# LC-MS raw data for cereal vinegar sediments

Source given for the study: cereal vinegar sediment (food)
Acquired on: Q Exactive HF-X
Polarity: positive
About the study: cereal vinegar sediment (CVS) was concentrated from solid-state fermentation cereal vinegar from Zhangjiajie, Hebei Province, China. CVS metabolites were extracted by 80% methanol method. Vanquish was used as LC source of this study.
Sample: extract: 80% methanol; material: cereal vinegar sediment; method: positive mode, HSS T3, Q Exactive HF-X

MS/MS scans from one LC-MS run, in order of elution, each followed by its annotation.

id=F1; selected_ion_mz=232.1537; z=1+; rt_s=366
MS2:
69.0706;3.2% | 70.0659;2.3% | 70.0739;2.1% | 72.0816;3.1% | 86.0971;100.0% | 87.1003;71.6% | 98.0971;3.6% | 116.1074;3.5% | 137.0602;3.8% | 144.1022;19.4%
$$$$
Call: Composition C11H22NO4+; not identified further. (p = 1.00).
Peak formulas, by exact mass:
m/z 86.0971 C5H12N+
m/z 144.1022 C7H14NO2+ loss of C4H8O2

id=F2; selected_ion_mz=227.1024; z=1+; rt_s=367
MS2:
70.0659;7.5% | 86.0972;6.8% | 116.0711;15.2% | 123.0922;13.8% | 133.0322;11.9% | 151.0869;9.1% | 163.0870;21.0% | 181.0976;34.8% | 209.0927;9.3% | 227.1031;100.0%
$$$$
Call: Composition C10H15N2O4+; not identified further. (p = 1.00).
Peak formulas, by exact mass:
m/z 70.0659 C4H8N+
m/z 86.0972 C5H12N+
m/z 116.0711 C5H10NO2+
m/z 123.0922 C7H11N2+
m/z 151.0869 C8H11N2O+ loss of C2H4O3
m/z 163.0870 C9H11N2O+ loss of CH2O2 + H2O
m/z 181.0976 C9H13N2O2+ loss of CH2O2
m/z 209.0927 C10H13N2O3+ loss of H2O
m/z 227.1031 C10H15N2O4+ (precursor)

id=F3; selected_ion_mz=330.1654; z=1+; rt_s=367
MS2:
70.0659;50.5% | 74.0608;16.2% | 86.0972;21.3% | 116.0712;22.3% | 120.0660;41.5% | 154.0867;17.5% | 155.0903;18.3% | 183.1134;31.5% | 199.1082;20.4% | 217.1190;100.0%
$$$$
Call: Likely formula C14H23N3O6 ([M+H]+, ion C14H24N3O6+). (p = 0.99).
Peak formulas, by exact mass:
m/z 70.0659 C4H8N+
m/z 74.0608 C3H8NO+
m/z 86.0972 C5H12N+
m/z 116.0712 C5H10NO2+
m/z 120.0660 C4H10NO3+
m/z 154.0867 C8H12NO2+
m/z 183.1134 C9H15N2O2+
m/z 199.1082 C9H15N2O3+
m/z 217.1190 C9H17N2O4+

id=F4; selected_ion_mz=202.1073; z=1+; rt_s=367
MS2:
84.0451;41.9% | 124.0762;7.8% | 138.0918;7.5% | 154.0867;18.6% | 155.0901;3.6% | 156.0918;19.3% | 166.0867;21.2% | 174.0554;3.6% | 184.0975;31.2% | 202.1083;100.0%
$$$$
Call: Composition C9H16NO4+; not identified further. (p = 0.99).
Peak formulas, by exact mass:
m/z 84.0451 C4H6NO+
m/z 124.0762 C7H10NO+ loss of C2H6O3
m/z 138.0918 C8H12NO+ loss of CH2O2 + H2O
m/z 154.0867 C8H12NO2+ loss of CH4O2
m/z 166.0867 C9H12NO2+ loss of 2 H2O
m/z 184.0975 C9H14NO3+ loss of H2O
m/z 202.1083 C9H16NO4+ (precursor)

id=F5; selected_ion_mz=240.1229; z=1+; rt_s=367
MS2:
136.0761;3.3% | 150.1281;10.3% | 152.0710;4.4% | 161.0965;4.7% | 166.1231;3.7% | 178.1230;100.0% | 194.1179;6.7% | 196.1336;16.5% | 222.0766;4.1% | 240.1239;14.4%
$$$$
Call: Likely formula C12H17NO4 ([M+H]+, ion C12H18NO4+). (p = 0.91).
Peak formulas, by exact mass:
m/z 150.1281 C10H16N+ loss of C2H2O4
m/z 152.0710 C8H10NO2+ loss of C4H8O2
m/z 161.0965 C11H13O+ loss of CH5NO3
m/z 178.1230 C11H16NO+ loss of CH2O3
m/z 194.1179 C11H16NO2+ loss of CH2O2
m/z 196.1336 C11H18NO2+ loss of CO2
m/z 240.1239 C12H18NO4+ (precursor)

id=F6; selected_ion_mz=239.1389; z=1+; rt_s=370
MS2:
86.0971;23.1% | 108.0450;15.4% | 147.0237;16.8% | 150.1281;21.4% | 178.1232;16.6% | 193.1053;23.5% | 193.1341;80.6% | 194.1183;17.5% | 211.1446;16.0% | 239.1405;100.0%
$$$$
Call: Composition C12H19N2O3+; not identified further. Possibly formed in the source. (p = 0.98).
Peak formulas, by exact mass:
m/z 86.0971 C5H12N+
m/z 108.0450 C6H6NO+
m/z 150.1281 C10H16N+ loss of C2H3NO3
m/z 178.1232 C11H16NO+ loss of CH3NO2
m/z 193.1341 C11H17N2O+ loss of CH2O2
m/z 194.1183 C11H16NO2+ loss of CH3NO
m/z 211.1446 C11H19N2O2+ loss of CO
m/z 239.1405 C12H19N2O3+ (precursor)

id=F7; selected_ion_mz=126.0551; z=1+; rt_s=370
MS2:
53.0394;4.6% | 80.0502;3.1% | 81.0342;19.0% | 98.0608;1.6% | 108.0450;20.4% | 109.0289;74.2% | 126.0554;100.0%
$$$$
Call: Composition C6H8NO2+; not identified further. (p = 0.99).
Peak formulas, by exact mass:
m/z 53.0394 C4H5+ loss of C2H3NO2
m/z 80.0502 C5H6N+ loss of CH2O2
m/z 81.0342 C5H5O+ loss of CH3NO
m/z 108.0450 C6H6NO+ loss of H2O
m/z 109.0289 C6H5O2+ loss of NH3
m/z 126.0554 C6H8NO2+ (precursor)

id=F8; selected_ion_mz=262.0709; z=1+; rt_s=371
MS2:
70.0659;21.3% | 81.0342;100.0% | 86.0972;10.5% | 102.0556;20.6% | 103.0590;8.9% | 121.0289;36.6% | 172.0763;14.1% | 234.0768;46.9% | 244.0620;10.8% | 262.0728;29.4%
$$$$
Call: Composition C13H12NO5+; not identified further. (p = 1.00).
Peak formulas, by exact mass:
m/z 81.0342 C5H5O+
m/z 121.0289 C7H5O2+
m/z 172.0763 C11H10NO+ loss of C2H2O4
m/z 234.0768 C12H12NO4+ loss of CO
m/z 244.0620 C13H10NO4+ loss of H2O
m/z 262.0728 C13H12NO5+ (precursor)

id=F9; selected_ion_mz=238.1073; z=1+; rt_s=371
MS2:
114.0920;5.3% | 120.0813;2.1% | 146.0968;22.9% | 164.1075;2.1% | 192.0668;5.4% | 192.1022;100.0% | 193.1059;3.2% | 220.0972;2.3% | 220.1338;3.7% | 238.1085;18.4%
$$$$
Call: Likely formula C12H15NO4 ([M+H]+, ion C12H16NO4+). (p = 0.97).
Peak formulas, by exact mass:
m/z 114.0920 C6H12NO+
m/z 146.0968 C10H12N+ loss of C2H4O4
m/z 192.0668 C10H10NO3+ loss of C2H6O
m/z 192.1022 C11H14NO2+ loss of CH2O2
m/z 238.1085 C12H16NO4+ (precursor)
Candidates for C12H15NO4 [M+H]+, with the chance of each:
1-carboxyethylphenylalanine, CC(NC(Cc1ccccc1)C(=O)O)C(=O)O, p=30%
not listed, p=70%

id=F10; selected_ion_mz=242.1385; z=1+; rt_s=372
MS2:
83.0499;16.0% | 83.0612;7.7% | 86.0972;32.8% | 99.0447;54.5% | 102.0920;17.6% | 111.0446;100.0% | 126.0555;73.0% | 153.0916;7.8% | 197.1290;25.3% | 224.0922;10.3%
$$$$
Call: Likely formula C12H19NO4 ([M+H]+, ion C12H20NO4+). (p = 1.00).
Peak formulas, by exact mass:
m/z 83.0499 C5H7O+
m/z 86.0972 C5H12N+
m/z 99.0447 C5H7O2+
m/z 102.0920 C5H12NO+
m/z 111.0446 C6H7O2+
m/z 126.0555 C6H8NO2+
m/z 153.0916 C9H13O2+ loss of C3H7NO2

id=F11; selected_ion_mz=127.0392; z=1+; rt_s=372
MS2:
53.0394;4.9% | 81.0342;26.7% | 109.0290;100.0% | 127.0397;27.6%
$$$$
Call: Composition C6H7O3+; not identified further. (p = 1.00).
Peak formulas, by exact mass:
m/z 53.0394 C4H5+ loss of C2H2O3
m/z 81.0342 C5H5O+ loss of CH2O2
m/z 109.0290 C6H5O2+ loss of H2O
m/z 127.0397 C6H7O3+ (precursor)

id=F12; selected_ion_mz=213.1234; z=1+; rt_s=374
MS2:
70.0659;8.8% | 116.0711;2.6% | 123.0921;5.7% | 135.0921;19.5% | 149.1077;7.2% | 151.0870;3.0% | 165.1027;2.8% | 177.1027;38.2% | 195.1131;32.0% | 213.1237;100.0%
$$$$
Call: Composition C10H17N2O3+; not identified further. Likely class: Diazines. (p = 1.00).
Peak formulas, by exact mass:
m/z 70.0659 C4H8N+
m/z 116.0711 C5H10NO2+ loss of C5H7NO
m/z 123.0921 C7H11N2+ loss of C3H6O3
m/z 135.0921 C8H11N2+ loss of C2H6O3
m/z 149.1077 C9H13N2+ loss of CH2O2 + H2O
m/z 151.0870 C8H11N2O+ loss of C2H6O2
m/z 165.1027 C9H13N2O+ loss of CH4O2
m/z 177.1027 C10H13N2O+ loss of 2 H2O
m/z 195.1131 C10H15N2O2+ loss of H2O
m/z 213.1237 C10H17N2O3+ (precursor)

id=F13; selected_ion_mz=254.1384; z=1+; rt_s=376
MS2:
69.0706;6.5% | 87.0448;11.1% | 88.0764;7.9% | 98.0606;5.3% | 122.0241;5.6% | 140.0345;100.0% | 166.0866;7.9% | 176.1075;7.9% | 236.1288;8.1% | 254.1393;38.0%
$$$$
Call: Likely formula C13H19NO4 ([M+H]+, ion C13H20NO4+). Likely class: Pyridines and derivatives. (p = 0.96).
Peak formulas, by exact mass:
m/z 69.0706 C5H9+
m/z 87.0448 C4H7O2+
m/z 88.0764 C4H10NO+
m/z 98.0606 C5H8NO+
m/z 122.0241 C6H4NO2+
m/z 140.0345 C6H6NO3+
m/z 166.0866 C9H12NO2+ loss of C4H8O2
m/z 176.1075 C11H14NO+ loss of C2H6O3
m/z 236.1288 C13H18NO3+ loss of H2O
m/z 254.1393 C13H20NO4+ (precursor)

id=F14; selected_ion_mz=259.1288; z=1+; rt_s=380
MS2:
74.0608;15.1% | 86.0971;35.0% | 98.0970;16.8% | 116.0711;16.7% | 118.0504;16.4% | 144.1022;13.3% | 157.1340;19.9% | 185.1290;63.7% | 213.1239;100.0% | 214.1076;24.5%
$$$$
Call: Likely formula C11H18N2O5 ([M+H]+, ion C11H19N2O5+). (p = 0.93).
Peak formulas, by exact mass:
m/z 74.0608 C3H8NO+
m/z 86.0971 C5H12N+
m/z 98.0970 C6H12N+
m/z 116.0711 C5H10NO2+
m/z 118.0504 C4H8NO3+
m/z 144.1022 C7H14NO2+
m/z 157.1340 C8H17N2O+
m/z 185.1290 C9H17N2O2+ loss of C2H2O3
m/z 213.1239 C10H17N2O3+ loss of CH2O2
m/z 214.1076 C10H16NO4+ loss of CH3NO

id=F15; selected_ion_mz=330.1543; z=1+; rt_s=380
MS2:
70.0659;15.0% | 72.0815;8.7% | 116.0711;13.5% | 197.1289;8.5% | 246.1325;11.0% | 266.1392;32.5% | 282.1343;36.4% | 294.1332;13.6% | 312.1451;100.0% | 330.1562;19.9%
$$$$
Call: Precursor ion composition C15H24NO7+; no structure assigned.
Peak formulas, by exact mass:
m/z 70.0659 C4H8N+
m/z 72.0815 C4H10N+
m/z 116.0711 C5H10NO2+
m/z 266.1392 C14H20NO4+ loss of CH2O2 + H2O
m/z 282.1343 C14H20NO5+ loss of CH4O2
m/z 312.1451 C15H22NO6+ loss of H2O
m/z 330.1562 C15H24NO7+ (precursor)

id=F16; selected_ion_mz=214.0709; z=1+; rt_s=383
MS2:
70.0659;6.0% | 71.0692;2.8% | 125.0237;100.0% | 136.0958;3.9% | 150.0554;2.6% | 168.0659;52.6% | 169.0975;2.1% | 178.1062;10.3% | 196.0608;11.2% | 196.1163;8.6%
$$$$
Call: Likely formula C9H11NO5 ([M+H]+, ion C9H12NO5+). (p = 0.99).
Peak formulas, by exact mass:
m/z 70.0659 C4H8N+
m/z 125.0237 C6H5O3+ loss of C3H7NO2
m/z 168.0659 C8H10NO3+ loss of CH2O2
m/z 196.0608 C9H10NO4+ loss of H2O
Candidates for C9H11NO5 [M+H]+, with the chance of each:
CC(NC(=O)c1ccc(CO)o1)C(=O)O (in silico), p=11%
not listed, p=89%

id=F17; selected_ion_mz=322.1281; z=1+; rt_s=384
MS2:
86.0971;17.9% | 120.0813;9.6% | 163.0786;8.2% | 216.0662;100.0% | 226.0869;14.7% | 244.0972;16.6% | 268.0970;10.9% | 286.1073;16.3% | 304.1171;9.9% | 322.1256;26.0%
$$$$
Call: Composition C16H20NO6+; not identified further. (p = 0.99).
Peak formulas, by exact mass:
m/z 86.0971 C5H12N+
m/z 120.0813 C8H10N+
m/z 216.0662 C12H10NO3+
m/z 226.0869 C14H12NO2+ loss of C2H8O4
m/z 244.0972 C14H14NO3+ loss of C2H6O3
m/z 268.0970 C16H14NO3+ loss of 3 H2O

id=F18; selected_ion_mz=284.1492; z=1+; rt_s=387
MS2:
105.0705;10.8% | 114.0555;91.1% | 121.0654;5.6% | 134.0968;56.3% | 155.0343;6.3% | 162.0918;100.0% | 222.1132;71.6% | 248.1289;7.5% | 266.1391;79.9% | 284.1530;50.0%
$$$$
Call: Composition C14H22NO5+; not identified further. (p = 0.99).
Peak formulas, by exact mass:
m/z 105.0705 C8H9+
m/z 114.0555 C5H8NO2+
m/z 121.0654 C8H9O+
m/z 134.0968 C9H12N+
m/z 155.0343 C7H7O4+
m/z 162.0918 C10H12NO+
m/z 222.1132 C12H16NO3+ loss of C2H6O2
m/z 248.1289 C14H18NO3+ loss of 2 H2O
m/z 266.1391 C14H20NO4+ loss of H2O
m/z 284.1530 C14H22NO5+ (precursor)

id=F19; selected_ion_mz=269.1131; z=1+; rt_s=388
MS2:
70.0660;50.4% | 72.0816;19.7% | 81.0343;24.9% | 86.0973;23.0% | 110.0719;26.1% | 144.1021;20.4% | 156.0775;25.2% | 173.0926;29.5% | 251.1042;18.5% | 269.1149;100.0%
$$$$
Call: Composition C12H17N2O5+; not identified further. (p = 0.99).
Peak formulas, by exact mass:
m/z 70.0660 C4H8N+
m/z 72.0816 C4H10N+
m/z 81.0343 C5H5O+
m/z 86.0973 C5H12N+
m/z 144.1021 C7H14NO2+
m/z 173.0926 C7H13N2O3+ loss of C5H4O2
m/z 251.1042 C12H15N2O4+ loss of H2O
m/z 269.1149 C12H17N2O5+ (precursor)

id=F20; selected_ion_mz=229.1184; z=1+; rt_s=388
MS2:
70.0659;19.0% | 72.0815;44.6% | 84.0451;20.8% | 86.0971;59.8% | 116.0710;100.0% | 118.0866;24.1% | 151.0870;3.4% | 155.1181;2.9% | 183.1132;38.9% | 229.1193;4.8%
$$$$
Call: Composition C10H17N2O4+; not identified further. (p = 1.00).
Peak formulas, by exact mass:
m/z 70.0659 C4H8N+
m/z 72.0815 C4H10N+
m/z 84.0451 C4H6NO+
m/z 86.0971 C5H12N+
m/z 116.0710 C5H10NO2+
m/z 118.0866 C5H12NO2+
m/z 183.1132 C9H15N2O2+ loss of CH2O2
m/z 229.1193 C10H17N2O4+ (precursor)

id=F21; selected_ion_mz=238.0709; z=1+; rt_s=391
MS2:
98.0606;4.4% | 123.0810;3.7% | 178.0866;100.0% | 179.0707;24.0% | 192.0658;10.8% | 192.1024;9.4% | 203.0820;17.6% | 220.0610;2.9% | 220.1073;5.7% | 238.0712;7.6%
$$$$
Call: Composition C11H12NO5+; not identified further. (p = 0.92).
Peak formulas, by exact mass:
m/z 98.0606 C5H8NO+
m/z 179.0707 C10H11O3+ loss of CHNO2
m/z 192.0658 C10H10NO3+ loss of CH2O2
m/z 238.0712 C11H12NO5+ (precursor)

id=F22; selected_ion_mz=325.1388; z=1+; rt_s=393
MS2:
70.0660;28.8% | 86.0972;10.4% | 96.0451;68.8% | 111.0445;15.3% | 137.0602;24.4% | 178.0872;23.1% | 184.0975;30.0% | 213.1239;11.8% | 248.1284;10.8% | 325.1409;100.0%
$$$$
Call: Likely formula C15H20N2O6 ([M+H]+, ion C15H21N2O6+). (p = 0.74).
Peak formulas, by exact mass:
m/z 70.0660 C4H8N+
m/z 86.0972 C5H12N+
m/z 96.0451 C5H6NO+
m/z 111.0445 C6H7O2+
m/z 137.0602 C8H9O2+
m/z 178.0872 C10H12NO2+
m/z 184.0975 C9H14NO3+
m/z 213.1239 C10H17N2O3+
m/z 248.1284 C14H18NO3+ loss of CH3NO3
m/z 325.1409 C15H21N2O6+ (precursor)

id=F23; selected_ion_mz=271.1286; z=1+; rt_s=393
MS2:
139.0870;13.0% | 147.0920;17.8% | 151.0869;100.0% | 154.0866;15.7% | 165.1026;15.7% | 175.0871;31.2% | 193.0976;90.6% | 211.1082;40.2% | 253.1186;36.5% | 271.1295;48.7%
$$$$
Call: Likely formula C12H18N2O5 ([M+H]+, ion C12H19N2O5+). (p = 0.84).
Peak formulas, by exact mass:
m/z 139.0870 C7H11N2O+
m/z 147.0920 C9H11N2+
m/z 151.0869 C8H11N2O+
m/z 154.0866 C8H12NO2+
m/z 165.1026 C9H13N2O+
m/z 175.0871 C10H11N2O+ loss of C2H8O4
m/z 193.0976 C10H13N2O2+ loss of C2H6O3
m/z 211.1082 C10H15N2O3+ loss of C2H4O2
m/z 253.1186 C12H17N2O4+ loss of H2O
m/z 271.1295 C12H19N2O5+ (precursor)

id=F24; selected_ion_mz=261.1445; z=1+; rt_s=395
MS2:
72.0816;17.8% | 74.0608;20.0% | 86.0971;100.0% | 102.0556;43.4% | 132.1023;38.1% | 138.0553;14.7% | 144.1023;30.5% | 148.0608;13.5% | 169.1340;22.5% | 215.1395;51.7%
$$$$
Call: Likely formula C11H20N2O5 ([M+H]+, ion C11H21N2O5+). (p = 0.99).
Peak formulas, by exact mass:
m/z 72.0816 C4H10N+
m/z 74.0608 C3H8NO+
m/z 86.0971 C5H12N+
m/z 102.0556 C4H8NO2+
m/z 132.1023 C6H14NO2+
m/z 138.0553 C7H8NO2+
m/z 144.1023 C7H14NO2+
m/z 148.0608 C5H10NO4+
m/z 169.1340 C9H17N2O+ loss of C2H4O4
m/z 215.1395 C10H19N2O3+ loss of CH2O2
Candidates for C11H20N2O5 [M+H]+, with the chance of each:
CC(C)CC(NC(=O)CNC(C)C(=O)O)C(=O)O (in silico), p=7%
CCC(C)C(NC(=O)CNC(C)C(=O)O)C(=O)O (in silico), p=5%
not listed, p=88%

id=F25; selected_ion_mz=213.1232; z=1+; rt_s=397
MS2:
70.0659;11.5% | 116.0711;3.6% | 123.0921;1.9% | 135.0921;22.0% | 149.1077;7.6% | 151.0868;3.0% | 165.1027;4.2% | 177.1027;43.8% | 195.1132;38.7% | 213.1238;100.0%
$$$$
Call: Composition C10H17N2O3+; not identified further. (p = 1.00).
Peak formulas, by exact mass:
m/z 70.0659 C4H8N+
m/z 116.0711 C5H10NO2+ loss of C5H7NO
m/z 123.0921 C7H11N2+ loss of C3H6O3
m/z 135.0921 C8H11N2+ loss of C2H6O3
m/z 149.1077 C9H13N2+ loss of CH2O2 + H2O
m/z 151.0868 C8H11N2O+ loss of C2H6O2
m/z 165.1027 C9H13N2O+ loss of CH4O2
m/z 177.1027 C10H13N2O+ loss of 2 H2O
m/z 195.1132 C10H15N2O2+ loss of H2O
m/z 213.1238 C10H17N2O3+ (precursor)

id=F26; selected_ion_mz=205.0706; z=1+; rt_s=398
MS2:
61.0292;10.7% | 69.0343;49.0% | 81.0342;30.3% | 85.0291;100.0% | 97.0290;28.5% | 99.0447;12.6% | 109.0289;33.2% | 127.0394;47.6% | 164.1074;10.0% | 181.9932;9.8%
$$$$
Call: Composition C8H13O6+; not identified further. (p = 1.00).
Peak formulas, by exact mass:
m/z 61.0292 C2H5O2+
m/z 69.0343 C4H5O+
m/z 81.0342 C5H5O+
m/z 85.0291 C4H5O2+
m/z 97.0290 C5H5O2+
m/z 99.0447 C5H7O2+
m/z 109.0289 C6H5O2+ loss of C2H8O4
m/z 127.0394 C6H7O3+ loss of C2H6O3

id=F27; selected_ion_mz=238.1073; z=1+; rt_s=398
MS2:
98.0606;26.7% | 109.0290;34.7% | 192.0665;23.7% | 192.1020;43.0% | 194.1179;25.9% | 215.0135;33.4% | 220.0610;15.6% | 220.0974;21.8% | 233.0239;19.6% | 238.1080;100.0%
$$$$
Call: Composition C12H16NO4+; not identified further. (p = 0.99).
Peak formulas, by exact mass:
m/z 98.0606 C5H8NO+
m/z 109.0290 C6H5O2+
m/z 192.0665 C10H10NO3+ loss of C2H6O
m/z 192.1020 C11H14NO2+ loss of CH2O2
m/z 194.1179 C11H16NO2+ loss of CO2
m/z 220.0974 C12H14NO3+ loss of H2O
m/z 238.1080 C12H16NO4+ (precursor)

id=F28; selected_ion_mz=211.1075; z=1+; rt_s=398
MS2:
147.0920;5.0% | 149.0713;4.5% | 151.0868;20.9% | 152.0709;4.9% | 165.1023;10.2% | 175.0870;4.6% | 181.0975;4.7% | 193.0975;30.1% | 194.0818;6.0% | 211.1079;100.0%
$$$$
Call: Composition C10H15N2O3+; not identified further. (p = 0.99).
Peak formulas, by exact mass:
m/z 147.0920 C9H11N2+ loss of CH2O2 + H2O
m/z 149.0713 C8H9N2O+ loss of C2H6O2
m/z 151.0868 C8H11N2O+ loss of C2H4O2
m/z 152.0709 C8H10NO2+ loss of C2H5NO
m/z 165.1023 C9H13N2O+ loss of CH2O2
m/z 175.0870 C10H11N2O+ loss of 2 H2O
m/z 181.0975 C9H13N2O2+ loss of CH2O
m/z 193.0975 C10H13N2O2+ loss of H2O
m/z 194.0818 C10H12NO3+ loss of NH3
m/z 211.1079 C10H15N2O3+ (precursor)

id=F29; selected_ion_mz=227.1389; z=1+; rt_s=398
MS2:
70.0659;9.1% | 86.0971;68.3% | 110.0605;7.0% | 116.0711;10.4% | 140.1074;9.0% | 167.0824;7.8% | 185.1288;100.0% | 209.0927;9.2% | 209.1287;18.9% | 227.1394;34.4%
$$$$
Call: Likely formula C11H18N2O3 ([M+H]+, ion C11H19N2O3+). (p = 0.86).
Peak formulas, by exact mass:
m/z 70.0659 C4H8N+
m/z 86.0971 C5H12N+
m/z 110.0605 C6H8NO+
m/z 116.0711 C5H10NO2+
m/z 140.1074 C8H14NO+ loss of C3H5NO2
m/z 167.0824 C8H11N2O2+ loss of C3H8O
m/z 185.1288 C9H17N2O2+ loss of C2H2O
m/z 209.1287 C11H17N2O2+ loss of H2O
m/z 227.1394 C11H19N2O3+ (precursor)

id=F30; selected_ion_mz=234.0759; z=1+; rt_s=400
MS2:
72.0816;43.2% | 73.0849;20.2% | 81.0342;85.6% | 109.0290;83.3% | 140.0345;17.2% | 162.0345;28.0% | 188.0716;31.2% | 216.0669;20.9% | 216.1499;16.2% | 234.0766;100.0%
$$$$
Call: Composition C12H12NO4+; not identified further. (p = 0.99).
Peak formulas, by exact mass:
m/z 81.0342 C5H5O+
m/z 109.0290 C6H5O2+
m/z 140.0345 C6H6NO3+ loss of C6H6O
m/z 188.0716 C11H10NO2+ loss of CH2O2
m/z 216.0669 C12H10NO3+ loss of H2O
m/z 234.0766 C12H12NO4+ (precursor)
